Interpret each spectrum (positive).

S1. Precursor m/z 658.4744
high [> 30 %]: 101.0962 [C6H13O+], 117.0911 [C6H13O2+], 227.2007 [C14H27O2+], 236.1494 [C10H22NO5+]
mid [5–30 %]: 81.0701 [C6H9+], 83.0856 [C6H11+], 95.0857 [C7H11+], 144.1022, 159.1381 [C9H19O2+], 175.1329 [C9H19O3+], 402.2122, 420.2231, 456.3657, 474.3806
Call: The ion is C32H68NO12+. Confidence 0.98. RT = 10.6 min

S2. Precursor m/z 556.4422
high [> 30 %]: 89.0598 [C4H9O2+], 95.0855 [C7H11+], 109.0650 [C7H9O+], 109.1012 [C8H13+], 115.1117 [C7H15O+], 133.0859 [C6H13O3+], 155.1067 [C9H15O2+], 173.1539 [C10H21O2+]
mid [5–30 %]: 81.0703 [C6H9+], 93.0700 [C7H9+], 105.0702 [C8H9+], 107.0856 [C8H11+], 119.0857 [C9H11+], 121.1013 [C9H13+]
Call: C28H62NO9+; most likely C28H58O9 as [M+NH4]+. No structure assigned. Class: Organooxygen compounds. Confidence 0.91. RT = 10.6 min

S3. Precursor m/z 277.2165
high [> 30 %]: 95.0856 [C7H11+], 277.2164 [precursor]
mid [5–30 %]: 81.0700 [C6H9+], 93.0699 [C7H9+], 107.0855 [C8H11+], 109.1012 [C8H13+], 119.0856 [C9H11+], 121.1012 [C9H13+], 133.1014 [C10H13+], 147.1168 [C11H15+], 149.0962 [C10H13O+], 151.1120 [C10H15O+], 201.1636 [C15H21+ loss of C3H8O2], 259.2059 [C18H27O+ loss of H2O]
Call: The ion is C18H29O2+. Confidence 1.00. RT = 10.6 min

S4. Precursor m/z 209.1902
high [> 30 %]: 209.1901 [precursor]
mid [5–30 %]: 97.0649 [C6H9O+], 111.0805 [C7H11O+ loss of C7H14], 125.0961 [C8H13O+ loss of C6H12], 139.1118 [C9H15O+ loss of C5H10]
low [≤ 5 %]: 81.0701 [C6H9+], 83.0494 [C5H7O+], 83.0858 [C6H11+], 93.0700 [C7H9+], 95.0856 [C7H11+], 107.0856 [C8H11+], 109.1013 [C8H13+], 121.1013 [C9H13+ loss of C5H12O], 153.1274 [C10H17O+ loss of C4H8]
Call: The ion is C14H25O+. Confidence 1.00. RT = 10.6 min

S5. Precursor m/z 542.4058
high [> 30 %]: 107.0856 [C8H11+], 109.1013 [C8H13+], 127.1118 [C8H15O+], 149.0963 [C10H13O+], 155.1067 [C9H15O2+], 165.1275 [C11H17O+], 175.1482 [C13H19+], 193.1587 [C13H21O+], 211.1693 [C13H23O2+], 221.1536 [C14H21O2+], 471.3478 [C30H47O4+ loss of H9NO3], 489.3576 [C30H49O5+ loss of 2 H2O + NH3], 507.3690 [C30H51O6+ loss of H2O + NH3]
mid [5–30 %]: 125.0962 [C8H13O+]
Call: C30H56NO7+; most likely C30H52O7 as [M+NH4]+. No structure assigned. Class: Prenol lipids. Confidence 0.97. RT = 10.7 min

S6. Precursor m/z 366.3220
high [> 30 %]: 89.0598, 133.0860, 195.1228 [C8H19O5+], 349.2951 [C19H41O5+ loss of NH3]
mid [5–30 %]: 85.1013 [C6H13+], 107.0703 [C4H11O3+], 151.0966 [C6H15O4+], 177.1122
low [≤ 5 %]: 97.1013, 99.1169, 243.2321
Call: C19H44NO5+; most likely C19H40O5 as [M+NH4]+. No structure assigned. Class: Organooxygen compounds. Confidence 0.99. RT = 10.7 min.
Chance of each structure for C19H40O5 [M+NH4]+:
2-[2-[2-(2-undecoxyethoxy)ethoxy]ethoxy]ethanol, CCCCCCCCCCCOCCOCCOCCOCCO: 49%
not listed: 51%

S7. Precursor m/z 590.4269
high [> 30 %]: 89.0598, 97.0649 [C6H9O+], 121.0648 [C8H9O+], 133.0860, 212.1014, 291.2320 [C19H31O2+], 572.3320
mid [5–30 %]: 84.0810, 85.1013 [C6H13+], 149.0962 [C10H13O+], 165.0910 [C10H13O2+], 177.1125, 247.2059 [C17H27O+], 573.3989 [C31H57O9+ loss of NH3]
Call: The ion is C31H60NO9+. Confidence 0.99. RT = 10.7 min

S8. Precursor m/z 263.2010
high [> 30 %]: 207.1381 [C13H19O2+ loss of C4H8], 263.2008 [precursor]
mid [5–30 %]: 151.0755 [C9H11O2+]
Call: The ion is C17H27O2+. Confidence 0.98. RT = 10.7 min

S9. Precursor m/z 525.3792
high [> 30 %]: 107.0855 [C8H11+], 109.1012 [C8H13+], 125.0960 [C8H13O+], 127.1118 [C8H15O+], 149.0962 [C10H13O+], 155.1068 [C9H15O2+], 165.1274 [C11H17O+], 175.1483 [C13H19+], 193.1587 [C13H21O+], 211.1692 [C13H23O2+], 221.1538 [C14H21O2+], 471.3473 [C30H47O4+ loss of 3 H2O], 489.3576 [C30H49O5+ loss of 2 H2O], 507.3673 [C30H51O6+ loss of H2O]
Call: C30H53O7+; most likely C30H52O7 as [M+H]+. No structure assigned. Class: Prenol lipids. Confidence 0.85. RT = 10.7 min

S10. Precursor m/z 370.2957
high [> 30 %]: 89.0598, 121.0648 [C8H9O+], 165.0911 [C10H13O2+], 227.1279 [C12H19O4+]
mid [5–30 %]: 85.1013 [C6H13+], 93.0699 [C7H9+], 133.0859, 139.0753 [C8H11O2+]
low [≤ 5 %]: 81.0700, 95.0491 [C6H7O+], 95.0856, 147.0806 [C10H11O+], 183.1019, 209.1171
Call: C21H40NO4+; most likely C21H36O4 as [M+NH4]+. No structure assigned. Confidence 0.99. RT = 10.7 min.
Chance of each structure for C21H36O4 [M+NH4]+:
CCCCCCC(C)(C)c1ccc(OCCOCCOCCO)cc1: 29%
not listed: 71%

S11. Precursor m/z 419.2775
high [> 30 %]: 419.2776 [precursor]
mid [5–30 %]: 81.0701 [C6H9+], 93.0699 [C7H9+], 95.0856 [C7H11+], 105.0698 [C8H9+], 107.0855 [C8H11+], 109.1012 [C8H13+], 119.0857 [C9H11+], 121.1014 [C9H13+], 133.1013 [C10H13+], 145.1015 [C11H13+], 151.1119 [C10H15O+], 179.1066 [C11H15O2+], 387.2547
Call: C23H40NaO5+; most likely C23H40O5 as [M+Na]+. No structure assigned. This ion alone may not settle the call. Confidence 0.91. RT = 10.8 min

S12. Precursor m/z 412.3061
high [> 30 %]: 217.1953 [C16H25+], 257.2266, 275.2371 [C19H31O+]
mid [5–30 %]: 85.0649 [C5H9O+], 95.0856 [C7H11+], 107.0856 [C8H11+], 109.1013 [C8H13+], 119.0855 [C9H11+], 121.1012 [C9H13+], 123.1168 [C9H15+], 133.1012 [C10H13+], 135.1169 [C10H15+], 147.1168 [C11H15+], 161.1325 [C12H17+]
Call: C23H42NO5+; most likely C23H38O5 as [M+NH4]+. No structure assigned. Confidence 0.98. RT = 10.8 min

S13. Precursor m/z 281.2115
high [> 30 %]: 83.0857 [C6H11+], 111.0804 [C7H11O+], 119.0856 [C9H11+], 129.0910 [C7H13O2+], 133.1012 [C10H13+], 281.2115 [precursor]
mid [5–30 %]: 81.0701 [C6H9+], 83.0493 [C5H7O+], 95.0856 [C7H11+], 109.1012 [C8H13+], 123.1168 [C9H15+], 153.1275 [C10H17O+], 203.1796 [C15H23+ loss of C2H6O3], 249.1850 [C16H25O2+ loss of CH4O]
Call: The ion is C17H29O3+. Confidence 1.00. RT = 10.8 min

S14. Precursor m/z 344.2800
high [> 30 %]: 81.0701 [C6H9+], 90.0550 [C3H8NO2+], 95.0855 [C7H11+], 109.1013 [C8H13+], 123.1167 [C9H15+], 326.3411
mid [5–30 %]: 83.0857 [C6H11+], 89.0599, 107.0858 [C8H11+], 121.1014 [C9H13+], 141.1273 [C9H17O+], 277.2154 [C18H29O2+ loss of CH9NO2], 295.2262 [C18H31O3+ loss of CH7NO], 303.1934
Call: Tentative composition C19H38NO4+. Confidence 0.65. RT = 10.8 min

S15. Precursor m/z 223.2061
high [> 30 %]: 223.2058 [precursor]
mid [5–30 %]: 81.0701 [C6H9+], 83.0493 [C5H7O+], 83.0857 [C6H11+], 95.0856 [C7H11+], 97.0649 [C6H9O+], 111.0805 [C7H11O+], 139.1118 [C9H15O+ loss of C6H12], 153.1274 [C10H17O+ loss of C5H10]
low [≤ 5 %]: 93.0699 [C7H9+], 107.0855 [C8H11+], 109.1013 [C8H13+], 121.1012 [C9H13+], 163.1118
Call: C15H27O+; most likely C15H26O as [M+H]+. No structure assigned. Confidence 0.99. RT = 10.8 min

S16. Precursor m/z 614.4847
high [> 30 %]: 89.0598 [C4H9O2+], 115.1118 [C7H15O+], 117.0911 [C6H13O2+], 133.0862 [C6H13O3+], 173.1537 [C10H21O2+]
mid [5–30 %]: 81.0701 [C6H9+], 85.1013 [C6H13+], 93.0700 [C7H9+], 101.0961 [C6H13O+], 105.0699 [C8H9+], 107.0857 [C8H11+], 109.1011 [C8H13+], 177.1125 [C8H17O4+], 236.1500 [C10H22NO5+]
Call: C31H68NO10+; most likely C31H64O10 as [M+NH4]+. No structure assigned. Class: Organooxygen compounds. Confidence 0.92. RT = 10.8 min.
Chance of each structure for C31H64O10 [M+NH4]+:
CCCCOCC(C)OCC(C)OCC(C)OCC(C)OCC(C)OCC(C)OCC(C)OCC(C)OCC(C)O: 43%
CCCCOC(C)COC(C)COC(C)COC(C)COC(C)COC(C)COC(C)COC(C)COC(C)CO: 14%
not listed: 43%

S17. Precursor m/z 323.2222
high [> 30 %]: 81.0701 [C6H9+], 83.0857 [C6H11+], 85.1013 [C6H13+], 95.0856 [C7H11+], 97.1012 [C7H13+], 107.0856 [C8H11+], 109.1012 [C8H13+], 111.1169 [C8H15+], 121.1012 [C9H13+], 133.1011 [C10H13+], 147.1168 [C11H15+], 161.1326 [C12H17+], 165.1275 [C11H17O+], 291.1956 [C18H27O3+ loss of CH4O]
Call: Tentative composition C19H31O4+. Confidence 0.84. RT = 10.8 min

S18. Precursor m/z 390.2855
high [> 30 %]: 111.0441 [C6H7O2+], 115.0754 [C6H11O2+], 129.0546 [C6H9O3+], 139.1117 [C9H15O+], 143.0703 [C7H11O3+], 161.0810 [C7H13O4+], 171.1380 [C10H19O2+]
mid [5–30 %]: 81.0701 [C6H9+], 101.0598 [C5H9O2+], 121.1012 [C9H13+], 147.0652 [C6H11O4+], 163.1481 [C12H19+], 181.1587 [C12H21O+], 213.1848 [C13H25O2+]
Call: C20H40NO6+; most likely C20H36O6 as [M+NH4]+. No structure assigned. Class: Fatty Acyls. Confidence 0.98. RT = 10.8 min

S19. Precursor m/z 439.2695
high [> 30 %]: 83.0857 [C6H11+], 99.0442 [C5H7O2+], 153.0911 [C9H13O2+], 227.0916 [C11H15O5+], 305.2113 [C19H29O3+]
mid [5–30 %]: 81.0701 [C6H9+], 89.0598, 95.0856 [C7H11+], 107.0856 [C8H11+], 109.1013 [C8H13+], 111.0805 [C7H11O+], 123.1169 [C9H15+], 125.0960 [C8H13O+], 263.2006 [C17H27O2+]
Call: The ion is C24H39O7+. Confidence 0.95. RT = 10.8 min

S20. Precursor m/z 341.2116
high [> 30 %]: 81.0701 [C6H9+], 83.0858 [C6H11+], 93.0700 [C7H9+], 95.0856 [C7H11+], 97.1012 [C7H13+], 105.0700 [C8H9+], 107.0855 [C8H11+], 109.0649 [C7H9O+], 109.1013 [C8H13+], 119.0858 [C9H11+], 121.1014 [C9H13+], 133.1014 [C10H13+], 147.1169 [C11H15+], 341.2120 [precursor]
Call: The ion is best explained as C22H29O3+. RT = 10.8 min

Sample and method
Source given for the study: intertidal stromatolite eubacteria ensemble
Instrument: Q Exactive
Site: S9
Material: pool water (dissolved organic matter)
Method: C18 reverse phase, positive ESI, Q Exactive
Setting: marine water
Extract: methanol (100%)
Study: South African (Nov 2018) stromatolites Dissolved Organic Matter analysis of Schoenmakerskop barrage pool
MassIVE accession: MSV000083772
